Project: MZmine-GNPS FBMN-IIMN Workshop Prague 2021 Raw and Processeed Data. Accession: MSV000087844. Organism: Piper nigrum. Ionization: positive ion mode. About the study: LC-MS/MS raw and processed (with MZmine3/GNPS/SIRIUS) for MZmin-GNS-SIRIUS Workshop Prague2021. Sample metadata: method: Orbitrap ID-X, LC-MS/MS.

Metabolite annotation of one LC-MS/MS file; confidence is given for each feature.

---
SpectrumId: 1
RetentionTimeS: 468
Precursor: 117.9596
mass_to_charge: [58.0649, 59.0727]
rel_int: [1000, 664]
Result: Unknown.

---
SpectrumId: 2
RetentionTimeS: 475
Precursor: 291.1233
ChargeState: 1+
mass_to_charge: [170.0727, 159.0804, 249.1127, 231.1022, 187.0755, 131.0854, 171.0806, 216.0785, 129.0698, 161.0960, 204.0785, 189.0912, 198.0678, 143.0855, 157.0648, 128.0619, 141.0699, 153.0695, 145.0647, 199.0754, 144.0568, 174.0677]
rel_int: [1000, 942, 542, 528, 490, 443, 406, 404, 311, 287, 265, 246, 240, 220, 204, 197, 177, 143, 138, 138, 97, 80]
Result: The ion is C16H19O5+. (p = 0.99).
Annotated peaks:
- 204.0785 = C12H12O3+•
- 199.0754 = C13H11O2+
- 198.0678 = C13H10O2+•
- 189.0912 = C12H13O2+
- 187.0755 = C12H11O2+
- 171.0806 = C12H11O+
- 170.0727 = C12H10O+•
- 161.0960 = C11H13O+
- 159.0804 = C11H11O+
- 157.0648 = C11H9O+
- 153.0695 = C12H9+
- 145.0647 = C10H9O+
- 143.0855 = C11H11+
- 141.0699 = C11H9+
- 131.0854 = C10H11+
- 129.0698 = C10H9+
- 128.0619 = C10H8+•
Chance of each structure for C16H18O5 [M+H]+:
- C=C(COC(C)=O)C1Cc2cc(C(C)=O)c(OC)cc2O1, p=7%
- COc1c(OC)c(OC(C)=O)c2cc(C)c(C)cc2c1O, p=4%
- C=C(COC(C)=O)C1Cc2cc(OC)c(C(C)=O)cc2O1, p=3%
- not listed, p=86%

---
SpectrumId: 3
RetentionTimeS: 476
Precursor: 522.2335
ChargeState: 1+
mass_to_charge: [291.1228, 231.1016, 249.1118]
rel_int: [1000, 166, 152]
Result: Likely formula C26H32O10 ([M+NH4]+, ion C26H36NO10+). (p = 0.99).
Annotated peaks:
- 291.1228 = C16H19O5+
- 249.1118 = C14H17O4+
- 231.1016 = C14H15O3+
Chance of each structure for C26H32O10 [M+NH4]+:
- COc1cc(C2c3c(cc(OC)c(O)c3OC)CC(COC(C)=O)C2COC(C)=O)cc(OC)c1O, p=46%
- not listed, p=54%

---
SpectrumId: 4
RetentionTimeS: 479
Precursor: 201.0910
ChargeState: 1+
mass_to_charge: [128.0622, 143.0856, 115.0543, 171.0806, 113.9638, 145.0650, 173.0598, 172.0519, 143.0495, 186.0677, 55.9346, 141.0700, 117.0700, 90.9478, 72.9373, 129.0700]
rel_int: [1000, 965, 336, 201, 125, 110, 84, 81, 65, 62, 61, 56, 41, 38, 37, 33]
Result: The ion is C13H13O2+. (p = 0.99).
Annotated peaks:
- 173.0598 = C11H9O2+
- 171.0806 = C12H11O+
- 145.0650 = C10H9O+
- 143.0856 = C11H11+
- 143.0495 = C10H7O+
- 141.0700 = C11H9+
- 128.0622 = C10H8+•
- 117.0700 = C9H9+
- 115.0543 = C9H7+

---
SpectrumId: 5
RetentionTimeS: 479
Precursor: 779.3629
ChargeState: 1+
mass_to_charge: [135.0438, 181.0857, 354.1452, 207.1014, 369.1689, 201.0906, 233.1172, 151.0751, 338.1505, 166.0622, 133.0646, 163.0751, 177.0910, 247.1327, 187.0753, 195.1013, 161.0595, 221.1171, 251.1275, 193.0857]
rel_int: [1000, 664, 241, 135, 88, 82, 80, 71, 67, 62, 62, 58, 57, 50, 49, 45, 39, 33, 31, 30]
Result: Unassigned.

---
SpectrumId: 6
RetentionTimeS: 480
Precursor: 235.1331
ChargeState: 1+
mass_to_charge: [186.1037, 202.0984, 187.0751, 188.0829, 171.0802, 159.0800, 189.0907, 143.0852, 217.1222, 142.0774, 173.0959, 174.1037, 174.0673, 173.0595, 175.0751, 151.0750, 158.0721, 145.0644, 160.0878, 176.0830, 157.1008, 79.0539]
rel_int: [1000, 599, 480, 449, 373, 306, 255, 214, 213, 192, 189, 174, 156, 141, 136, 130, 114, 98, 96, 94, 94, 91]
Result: The ion is C14H19O3+. (p = 1.00).
Annotated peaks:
- 217.1222 = C14H17O2+
- 202.0984 = C13H14O2+•
- 189.0907 = C12H13O2+
- 188.0829 = C12H12O2+•
- 187.0751 = C12H11O2+
- 186.1037 = C13H14O+•
- 175.0751 = C11H11O2+
- 174.1037 = C12H14O+•
- 174.0673 = C11H10O2+•
- 173.0959 = C12H13O+
- 173.0595 = C11H9O2+
- 171.0802 = C12H11O+
- 159.0800 = C11H11O+
- 158.0721 = C11H10O+•
- 157.1008 = C12H13+
- 151.0750 = C9H11O2+
- 145.0644 = C10H9O+
- 143.0852 = C11H11+
- 142.0774 = C11H10+•
- 79.0539 = C6H7+

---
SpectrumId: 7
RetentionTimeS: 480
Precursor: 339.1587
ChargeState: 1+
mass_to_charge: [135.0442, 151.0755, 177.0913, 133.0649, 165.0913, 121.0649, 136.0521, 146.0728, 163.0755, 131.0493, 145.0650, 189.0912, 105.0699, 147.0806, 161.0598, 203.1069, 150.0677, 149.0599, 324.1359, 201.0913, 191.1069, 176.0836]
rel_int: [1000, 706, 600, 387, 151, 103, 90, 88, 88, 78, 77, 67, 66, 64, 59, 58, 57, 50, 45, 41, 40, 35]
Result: The ion is C21H23O4+. (p = 0.99).
Annotated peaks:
- 203.1069 = C13H15O2+
- 201.0913 = C13H13O2+
- 189.0912 = C12H13O2+
- 177.0913 = C11H13O2+
- 165.0913 = C10H13O2+
- 163.0755 = C10H11O2+
- 161.0598 = C10H9O2+
- 151.0755 = C9H11O2+
- 149.0599 = C9H9O2+
- 147.0806 = C10H11O+
- 145.0650 = C10H9O+
- 135.0442 = C8H7O2+
- 133.0649 = C9H9O+
- 131.0493 = C9H7O+
- 121.0649 = C8H9O+
- 105.0699 = C8H9+

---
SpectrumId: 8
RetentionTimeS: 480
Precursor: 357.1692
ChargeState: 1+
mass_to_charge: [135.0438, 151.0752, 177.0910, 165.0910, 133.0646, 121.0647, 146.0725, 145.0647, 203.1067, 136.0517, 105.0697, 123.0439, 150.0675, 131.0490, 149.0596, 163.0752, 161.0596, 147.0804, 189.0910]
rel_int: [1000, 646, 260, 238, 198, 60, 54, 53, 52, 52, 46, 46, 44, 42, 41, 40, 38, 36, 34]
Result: Likely formula C21H24O5 ([M+H]+, ion C21H25O5+). (p = 0.88).
Annotated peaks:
- 203.1067 = C13H15O2+
- 177.0910 = C11H13O2+
- 165.0910 = C10H13O2+
- 151.0752 = C9H11O2+
- 149.0596 = C9H9O2+
- 145.0647 = C10H9O+
- 135.0438 = C8H7O2+
- 133.0646 = C9H9O+
- 131.0490 = C9H7O+
- 123.0439 = C7H7O2+
- 121.0647 = C8H9O+
- 105.0697 = C8H9+

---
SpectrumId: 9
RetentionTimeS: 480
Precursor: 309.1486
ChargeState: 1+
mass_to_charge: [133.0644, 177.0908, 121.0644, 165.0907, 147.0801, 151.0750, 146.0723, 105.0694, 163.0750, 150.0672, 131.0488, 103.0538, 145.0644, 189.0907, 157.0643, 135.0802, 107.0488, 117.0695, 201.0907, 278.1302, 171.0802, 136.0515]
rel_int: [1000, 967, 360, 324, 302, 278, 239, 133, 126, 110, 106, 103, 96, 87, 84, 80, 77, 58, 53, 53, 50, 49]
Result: The ion is C20H21O3+. (p = 0.99).
Annotated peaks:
- 201.0907 = C13H13O2+
- 189.0907 = C12H13O2+
- 177.0908 = C11H13O2+
- 171.0802 = C12H11O+
- 165.0907 = C10H13O2+
- 163.0750 = C10H11O2+
- 157.0643 = C11H9O+
- 151.0750 = C9H11O2+
- 150.0672 = C9H10O2+•
- 147.0801 = C10H11O+
- 146.0723 = C10H10O+•
- 145.0644 = C10H9O+
- 135.0802 = C9H11O+
- 133.0644 = C9H9O+
- 131.0488 = C9H7O+
- 121.0644 = C8H9O+
- 117.0695 = C9H9+
- 107.0488 = C7H7O+
- 105.0694 = C8H9+
- 103.0538 = C8H7+

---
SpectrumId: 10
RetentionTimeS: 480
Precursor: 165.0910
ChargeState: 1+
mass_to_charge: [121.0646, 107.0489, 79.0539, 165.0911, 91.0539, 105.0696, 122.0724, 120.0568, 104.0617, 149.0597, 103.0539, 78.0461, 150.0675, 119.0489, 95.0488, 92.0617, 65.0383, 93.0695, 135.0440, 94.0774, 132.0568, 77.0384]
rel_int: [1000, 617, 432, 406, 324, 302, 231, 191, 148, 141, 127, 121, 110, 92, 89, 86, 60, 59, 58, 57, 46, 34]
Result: The ion is C10H13O2+. (p = 1.00).
Annotated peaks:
- 165.0911 = precursor
- 150.0675 = C9H10O2+•
- 149.0597 = C9H9O2+
- 135.0440 = C8H7O2+
- 122.0724 = C8H10O+•
- 121.0646 = C8H9O+
- 120.0568 = C8H8O+•
- 119.0489 = C8H7O+
- 107.0489 = C7H7O+
- 105.0696 = C8H9+
- 104.0617 = C8H8+•
- 103.0539 = C8H7+
- 95.0488 = C6H7O+
- 93.0695 = C7H9+
- 91.0539 = C7H7+
- 79.0539 = C6H7+
- 78.0461 = C6H6+•
- 65.0383 = C5H5+

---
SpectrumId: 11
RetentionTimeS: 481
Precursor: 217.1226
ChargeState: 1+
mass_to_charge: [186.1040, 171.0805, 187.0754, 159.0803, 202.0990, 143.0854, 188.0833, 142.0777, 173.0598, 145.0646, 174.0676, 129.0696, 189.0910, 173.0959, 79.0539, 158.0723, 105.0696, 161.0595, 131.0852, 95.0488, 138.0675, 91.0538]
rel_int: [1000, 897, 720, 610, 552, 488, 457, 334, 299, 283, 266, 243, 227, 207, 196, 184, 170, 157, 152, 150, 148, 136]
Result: The ion is C14H17O2+. (p = 1.00) Co-elutes with 6, which gives this ion as a fragment: possibly formed in the source.
Annotated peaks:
- 202.0990 = C13H14O2+•
- 189.0910 = C12H13O2+
- 188.0833 = C12H12O2+•
- 187.0754 = C12H11O2+
- 186.1040 = C13H14O+•
- 174.0676 = C11H10O2+•
- 173.0959 = C12H13O+
- 173.0598 = C11H9O2+
- 171.0805 = C12H11O+
- 161.0595 = C10H9O2+
- 159.0803 = C11H11O+
- 158.0723 = C11H10O+•
- 145.0646 = C10H9O+
- 143.0854 = C11H11+
- 142.0777 = C11H10+•
- 138.0675 = C8H10O2+•
- 131.0852 = C10H11+
- 129.0696 = C10H9+
- 105.0696 = C8H9+
- 95.0488 = C6H7O+
- 91.0538 = C7H7+
- 79.0539 = C6H7+

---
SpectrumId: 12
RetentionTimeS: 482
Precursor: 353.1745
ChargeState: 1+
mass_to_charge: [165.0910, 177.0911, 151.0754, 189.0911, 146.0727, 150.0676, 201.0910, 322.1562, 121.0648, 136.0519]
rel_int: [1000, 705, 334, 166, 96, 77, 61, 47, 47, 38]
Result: Ion formula probably C22H25O4+. (p = 0.82).
Annotated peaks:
- 201.0910 = C13H13O2+
- 189.0911 = C12H13O2+
- 177.0911 = C11H13O2+
- 165.0910 = C10H13O2+
- 151.0754 = C9H11O2+
- 121.0648 = C8H9O+

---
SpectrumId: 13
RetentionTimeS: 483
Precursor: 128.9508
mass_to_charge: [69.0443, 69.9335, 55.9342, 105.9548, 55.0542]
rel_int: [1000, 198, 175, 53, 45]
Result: No confident match or formula.

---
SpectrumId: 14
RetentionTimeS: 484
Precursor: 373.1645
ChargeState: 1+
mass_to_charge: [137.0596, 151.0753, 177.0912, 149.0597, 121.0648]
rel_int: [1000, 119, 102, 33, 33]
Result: [M+H]+, C21H24O6, O(C)c1ccc(CC2COC(=O)C2Cc2ccc(O)c(OC)c2)cc1OC, arctigenin [level 2].
Annotated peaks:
- 177.0912 = C11H13O2+
- 151.0753 = C9H11O2+ (*Cc1ccc(OC)c(OC)c1)
- 149.0597 = C9H9O2+
- 137.0596 = C8H9O2+
- 121.0648 = C8H9O+ methoxybenzyl

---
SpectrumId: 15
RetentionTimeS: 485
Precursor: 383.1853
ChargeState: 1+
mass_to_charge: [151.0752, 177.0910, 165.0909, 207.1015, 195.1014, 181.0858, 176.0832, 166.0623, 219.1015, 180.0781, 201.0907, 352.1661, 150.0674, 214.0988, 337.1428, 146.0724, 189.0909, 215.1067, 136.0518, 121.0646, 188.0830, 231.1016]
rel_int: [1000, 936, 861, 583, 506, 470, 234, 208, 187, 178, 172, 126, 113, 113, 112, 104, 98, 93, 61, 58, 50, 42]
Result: The ion is C23H27O5+. (p = 0.98).
Annotated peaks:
- 352.1661 = C22H24O4+•
- 337.1428 = C21H21O4+
- 231.1016 = C14H15O3+
- 219.1015 = C13H15O3+
- 215.1067 = C14H15O2+
- 214.0988 = C14H14O2+•
- 207.1015 = C12H15O3+
- 201.0907 = C13H13O2+
- 195.1014 = C11H15O3+
- 189.0909 = C12H13O2+
- 181.0858 = C10H13O3+
- 180.0781 = C10H12O3+•
- 177.0910 = C11H13O2+
- 176.0832 = C11H12O2+•
- 166.0623 = C9H10O3+•
- 165.0909 = C10H13O2+
- 151.0752 = C9H11O2+
- 150.0674 = C9H10O2+•
- 146.0724 = C10H10O+•
- 121.0646 = C8H9O+

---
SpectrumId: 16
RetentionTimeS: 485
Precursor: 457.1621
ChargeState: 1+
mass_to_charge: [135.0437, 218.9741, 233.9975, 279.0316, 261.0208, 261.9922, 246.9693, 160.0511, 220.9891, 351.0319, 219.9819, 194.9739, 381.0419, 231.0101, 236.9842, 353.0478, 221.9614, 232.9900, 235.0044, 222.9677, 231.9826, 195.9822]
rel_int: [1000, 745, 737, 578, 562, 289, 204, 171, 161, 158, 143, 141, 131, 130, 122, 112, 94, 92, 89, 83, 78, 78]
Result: Unassigned.

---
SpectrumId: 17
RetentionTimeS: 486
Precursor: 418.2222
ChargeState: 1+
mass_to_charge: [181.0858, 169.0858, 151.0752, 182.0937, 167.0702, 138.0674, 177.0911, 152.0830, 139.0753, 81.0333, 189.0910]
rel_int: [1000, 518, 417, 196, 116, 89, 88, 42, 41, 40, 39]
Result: The ion is C23H32NO6+. (p = 0.95).
Annotated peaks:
- 182.0937 = C10H14O3+•
- 181.0858 = C10H13O3+
- 177.0911 = C11H13O2+
- 169.0858 = C9H13O3+
- 167.0702 = C9H11O3+
- 151.0752 = C9H11O2+
- 139.0753 = C8H11O2+

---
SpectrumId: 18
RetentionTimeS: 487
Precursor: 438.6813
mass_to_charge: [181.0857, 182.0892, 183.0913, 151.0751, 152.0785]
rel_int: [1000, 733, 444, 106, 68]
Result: No confident match or formula.

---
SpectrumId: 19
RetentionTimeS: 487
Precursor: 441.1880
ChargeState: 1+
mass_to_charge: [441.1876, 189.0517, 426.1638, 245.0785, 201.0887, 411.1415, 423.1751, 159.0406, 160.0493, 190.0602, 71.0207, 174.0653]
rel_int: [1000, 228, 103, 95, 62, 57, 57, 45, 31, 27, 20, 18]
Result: Likely formula C23H30O7 ([M+Na]+, ion C23H30NaO7+). (p = 0.98).
Annotated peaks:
- 441.1876 = precursor
- 426.1638 = C22H27NaO7+•
- 423.1751 = C23H28NaO6+
- 411.1415 = C21H24NaO7+
- 245.0785 = C12H14NaO4+
- 201.0887 = C11H14NaO2+
- 190.0602 = C9H11NaO3+•
- 189.0517 = C9H10NaO3+
- 160.0493 = C8H9NaO2+•
- 159.0406 = C8H8NaO2+

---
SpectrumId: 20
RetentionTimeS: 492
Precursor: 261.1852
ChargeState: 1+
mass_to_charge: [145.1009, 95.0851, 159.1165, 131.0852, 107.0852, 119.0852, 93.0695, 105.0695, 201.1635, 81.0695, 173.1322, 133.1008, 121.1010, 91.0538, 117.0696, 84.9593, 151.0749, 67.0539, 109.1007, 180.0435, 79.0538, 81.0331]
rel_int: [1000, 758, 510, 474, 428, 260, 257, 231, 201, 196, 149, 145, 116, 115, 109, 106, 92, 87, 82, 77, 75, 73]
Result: The ion is C17H25O2+. Likely class: Prenol lipids. (p = 1.00).
Annotated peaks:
- 201.1635 = C15H21+
- 173.1322 = C13H17+
- 159.1165 = C12H15+
- 151.0749 = C9H11O2+
- 145.1009 = C11H13+
- 133.1008 = C10H13+
- 131.0852 = C10H11+
- 121.1010 = C9H13+
- 119.0852 = C9H11+
- 117.0696 = C9H9+
- 109.1007 = C8H13+
- 107.0852 = C8H11+
- 105.0695 = C8H9+
- 95.0851 = C7H11+
- 93.0695 = C7H9+
- 91.0538 = C7H7+
- 81.0695 = C6H9+
- 81.0331 = C5H5O+
- 79.0538 = C6H7+
- 67.0539 = C5H7+
